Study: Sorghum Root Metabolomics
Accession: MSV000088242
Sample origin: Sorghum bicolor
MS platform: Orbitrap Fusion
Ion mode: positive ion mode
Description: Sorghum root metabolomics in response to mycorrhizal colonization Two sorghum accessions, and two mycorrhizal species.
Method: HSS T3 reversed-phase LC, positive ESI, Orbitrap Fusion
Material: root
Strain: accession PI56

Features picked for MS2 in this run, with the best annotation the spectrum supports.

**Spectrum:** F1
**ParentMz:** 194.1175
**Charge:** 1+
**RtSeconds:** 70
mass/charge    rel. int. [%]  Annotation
82.9334        6
107.0486       28             C7H7O+ loss of C4H9NO
118.9541       5
119.9620       6
126.0927       5
135.0437       100            C8H7O2+ loss of C3H9N
142.9774       7
147.9570       8
Call: The ion is C11H16NO2+. Estimated probability 0.99.

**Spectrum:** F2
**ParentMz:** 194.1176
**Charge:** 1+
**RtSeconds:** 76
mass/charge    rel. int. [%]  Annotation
82.9331        10
107.0487       21             C7H7O+ loss of C4H9NO
135.0436       100            C8H7O2+ loss of C3H9N
142.9777       12
146.0584       6
Call: The ion is C11H16NO2+. Estimated probability 0.99.

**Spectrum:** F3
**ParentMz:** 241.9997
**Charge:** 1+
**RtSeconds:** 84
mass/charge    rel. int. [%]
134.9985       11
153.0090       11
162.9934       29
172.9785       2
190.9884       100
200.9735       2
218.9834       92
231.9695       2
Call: No confident match or formula.

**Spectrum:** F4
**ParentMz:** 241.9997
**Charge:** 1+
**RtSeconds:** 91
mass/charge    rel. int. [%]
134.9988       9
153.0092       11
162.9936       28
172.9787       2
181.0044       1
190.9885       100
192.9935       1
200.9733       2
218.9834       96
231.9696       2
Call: Not annotated.

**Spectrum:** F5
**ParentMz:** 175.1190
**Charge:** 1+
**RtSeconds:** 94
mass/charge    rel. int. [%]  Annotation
84.0804        7              C5H10N+ loss of CH5N3O2
88.0752        8              C4H10NO+ loss of C2H5N3O
97.0755        8              C5H9N2+ loss of CH6N2O2
98.0597        8              C5H8NO+ loss of CH7N3O
101.9464       2
112.0865       30             C5H10N3+ loss of CH5NO2
113.0706       2
114.1018       2
115.0860       3
116.0701       100            C5H10NO2+ loss of CH5N3
130.0970       97             C5H12N3O+ loss of CH3NO
158.0920       9              C6H12N3O2+ loss of NH3
175.1187       5              C6H15N4O2+ (precursor)
Call: Arginine, NC(N)=NCCCC(N)C(=O)O; C6H14N4O2, [M+H]+. No standard was run. Class: Carboxylic acids and derivatives. Estimated probability 0.91.
Candidates for C6H14N4O2 [M+H]+, with the chance of each: Arginine, NC(N)=NCCCC(N)C(=O)O 0.91 | other 0.09

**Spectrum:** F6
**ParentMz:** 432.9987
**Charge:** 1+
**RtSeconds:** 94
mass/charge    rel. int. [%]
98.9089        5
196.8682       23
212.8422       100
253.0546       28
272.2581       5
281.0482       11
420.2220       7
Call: No annotation.

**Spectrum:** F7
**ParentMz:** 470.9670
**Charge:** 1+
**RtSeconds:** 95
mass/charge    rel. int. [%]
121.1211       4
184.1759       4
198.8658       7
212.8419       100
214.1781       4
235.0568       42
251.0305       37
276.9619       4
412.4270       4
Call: Not annotated.

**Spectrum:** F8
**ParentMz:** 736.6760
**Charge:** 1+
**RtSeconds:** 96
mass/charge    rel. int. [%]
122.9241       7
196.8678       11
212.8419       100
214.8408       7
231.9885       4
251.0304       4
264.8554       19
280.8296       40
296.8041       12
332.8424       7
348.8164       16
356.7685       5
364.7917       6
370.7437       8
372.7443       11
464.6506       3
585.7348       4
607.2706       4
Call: Unknown.
